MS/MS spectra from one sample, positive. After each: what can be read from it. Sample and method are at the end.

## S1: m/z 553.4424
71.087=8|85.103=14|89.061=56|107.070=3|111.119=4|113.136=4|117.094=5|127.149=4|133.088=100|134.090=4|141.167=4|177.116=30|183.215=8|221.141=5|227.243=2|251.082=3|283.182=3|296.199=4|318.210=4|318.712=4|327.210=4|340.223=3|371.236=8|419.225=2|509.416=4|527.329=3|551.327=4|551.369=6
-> Composition C28H61N2O8+; not identified further. Another ion of the same compound would help confirm this. (p = 0.94). Observed at 443 s.
Fragment ions: 71.087 C5H11+; 85.103 C6H13+; 111.119 C8H15+; 296.199 C20H26NO+; 327.210 C13H31N2O7+; 371.236 C15H35N2O8+

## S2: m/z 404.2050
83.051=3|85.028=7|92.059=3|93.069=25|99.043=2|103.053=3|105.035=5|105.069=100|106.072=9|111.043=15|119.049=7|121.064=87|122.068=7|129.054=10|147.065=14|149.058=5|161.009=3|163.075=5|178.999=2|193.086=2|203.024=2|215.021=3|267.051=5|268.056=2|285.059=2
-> Ion C22H30NO6+, likely [M+NH4]+ of C22H26O6; structure open. (p = 0.94). Observed at 322 s.
Fragment ions: 85.028 C4H5O2+; 93.069 C7H9+; 105.035 C7H5O+; 105.069 C8H9+; 111.043 C6H7O2+; 119.049 C8H7O+; 121.064 C8H9O+; 129.054 C6H9O3+; 147.065 C6H11O4+; 163.075 C10H11O2+
Possible structures for C22H26O6 [M+NH4]+ (probability): Cc1ccc(C2OC3COC(c4ccc(C)cc4)OC3C(C(O)CO)O2)cc1 (47%); Cc1ccc(C2OCC(C(O)C(O)C3COC(c4ccc(C)cc4)O3)O2)cc1 (9%); Cc1ccccc1C1OC2COC(c3ccccc3C)OC2C(C(O)CO)O1 (4%); Cc1ccc(C2OCC(C3OC(c4ccc(C)cc4)OC3C(O)CO)O2)cc1 (3%); none of these (37%)

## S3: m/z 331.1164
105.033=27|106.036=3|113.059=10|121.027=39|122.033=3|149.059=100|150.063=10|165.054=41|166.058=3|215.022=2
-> Ion C18H19O6+, likely [M+H]+ of C18H18O6; structure open. Class: Benzene and substituted derivatives. (p = 1.00). Observed at 310 s.
Fragment ions: 105.033 C7H5O+; 113.059 C6H9O2+; 121.027 C7H5O2+; 149.059 C9H9O2+; 165.054 C9H9O3+
Possible structures for C18H18O6 [M+H]+ (probability): O=C(OCCOCCOC(=O)c1ccc(O)cc1)c1ccccc1 (in silico) (17%); O=C(OCCOCCOC(=O)c1ccccc1O)c1ccccc1 (in silico) (6%); none of these (77%)

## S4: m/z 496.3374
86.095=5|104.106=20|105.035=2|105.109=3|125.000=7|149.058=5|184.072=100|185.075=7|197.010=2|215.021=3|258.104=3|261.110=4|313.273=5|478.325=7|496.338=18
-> [M+H]+ of LPC 16:0, C24H50NO7P; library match, given at the level the spectrum supports. (lysophosphatidylcholine). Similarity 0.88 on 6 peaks. Observed at 392 s.
Fragment ions: 86.095 C5H12N+; 104.106 C5H14NO+; 125.000 C2H6O4P+; 184.072 C5H15NO4P+; 313.273 C19H37O3+; 478.325 C24H49NO6P+ (loss of H2O); 496.338 C24H51NO7P+ precursor

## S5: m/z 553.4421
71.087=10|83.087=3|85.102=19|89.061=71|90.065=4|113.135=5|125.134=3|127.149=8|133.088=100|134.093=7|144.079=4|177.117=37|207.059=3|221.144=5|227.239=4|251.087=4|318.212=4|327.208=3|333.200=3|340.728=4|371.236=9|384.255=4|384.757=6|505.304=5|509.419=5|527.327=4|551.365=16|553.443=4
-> Composition C28H61N2O8+; not identified further. Another ion of the same compound would help confirm this. (p = 0.92). Observed at 441 s.
Fragment ions: 71.087 C5H11+; 85.102 C6H13+; 113.135 C8H17+; 127.149 C9H19+; 227.239 C15H31O+; 371.236 C15H35N2O8+; 509.419 C26H57N2O7+ (loss of C2H4O); 553.443 C28H61N2O8+ precursor

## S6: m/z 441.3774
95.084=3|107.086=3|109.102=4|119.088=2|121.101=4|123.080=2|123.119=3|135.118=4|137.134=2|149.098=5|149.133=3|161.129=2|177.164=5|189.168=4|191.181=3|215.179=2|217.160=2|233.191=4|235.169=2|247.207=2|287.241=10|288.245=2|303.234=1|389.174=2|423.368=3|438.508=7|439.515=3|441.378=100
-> Ion C30H49O2+, likely [M+H]+ of C30H48O2; structure open. Class: Prenol lipids. (p = 0.92). Observed at 538 s.
Fragment ions: 95.084 C7H11+; 107.086 C8H11+; 109.102 C8H13+; 121.101 C9H13+; 123.080 C8H11O+; 123.119 C9H15+; 135.118 C10H15+; 137.134 C10H17+; 149.098 C10H13O+; 149.133 C11H17+; 177.164 C13H21+; 191.181 C14H23+; 215.179 C16H23+; 217.160 C15H21O+; 233.191 C16H25O+; 235.169 C15H23O2+; 247.207 C17H27O+; 287.241 C20H31O+; 303.234 C20H31O2+; 423.368 C30H47O+ (loss of H2O); 441.378 C30H49O2+ precursor
Possible structures for C30H48O2 [M+H]+ (probability): 11-oxo-alpha-amyrin, CC1CCC2(C)CCC3(C)C(=CC(=O)C4C5(C)CCC(O)C(C)(C)C5CCC43C)C2C1C (29%); 11-oxo-beta-amyrin, CC1(C)CCC2(C)CCC3(C)C(=CC(=O)C4C5(C)CCC(O)C(C)(C)C5CCC43C)C2C1 (20%); none of these (51%)

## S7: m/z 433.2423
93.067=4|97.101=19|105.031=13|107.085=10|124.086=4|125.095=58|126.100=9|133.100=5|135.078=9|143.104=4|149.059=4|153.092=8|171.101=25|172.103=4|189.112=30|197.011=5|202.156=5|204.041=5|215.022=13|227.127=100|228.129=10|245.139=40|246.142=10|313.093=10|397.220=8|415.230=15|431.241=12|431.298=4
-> Best ion formula, uncertain: C21H37O9+. Observed at 295 s.
Fragment ions: 97.101 C7H13+; 107.085 C8H11+; 125.095 C8H13O+; 133.100 C10H13+; 153.092 C9H13O2+; 171.101 C9H15O3+; 189.112 C9H17O4+; 227.127 C12H19O4+; 245.139 C12H21O5+; 397.220 C21H33O7+ (loss of 2 H2O); 415.230 C21H35O8+ (loss of H2O)

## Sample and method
Species: Homo sapiens
Mass spectrometer: maXis
Preparation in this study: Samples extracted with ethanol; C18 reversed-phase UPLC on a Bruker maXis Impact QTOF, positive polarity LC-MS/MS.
Method: C18 RP-UPLC maXis Impact positive mode
Clinical group: healthy late preterm infant
Material: oral cavity swab
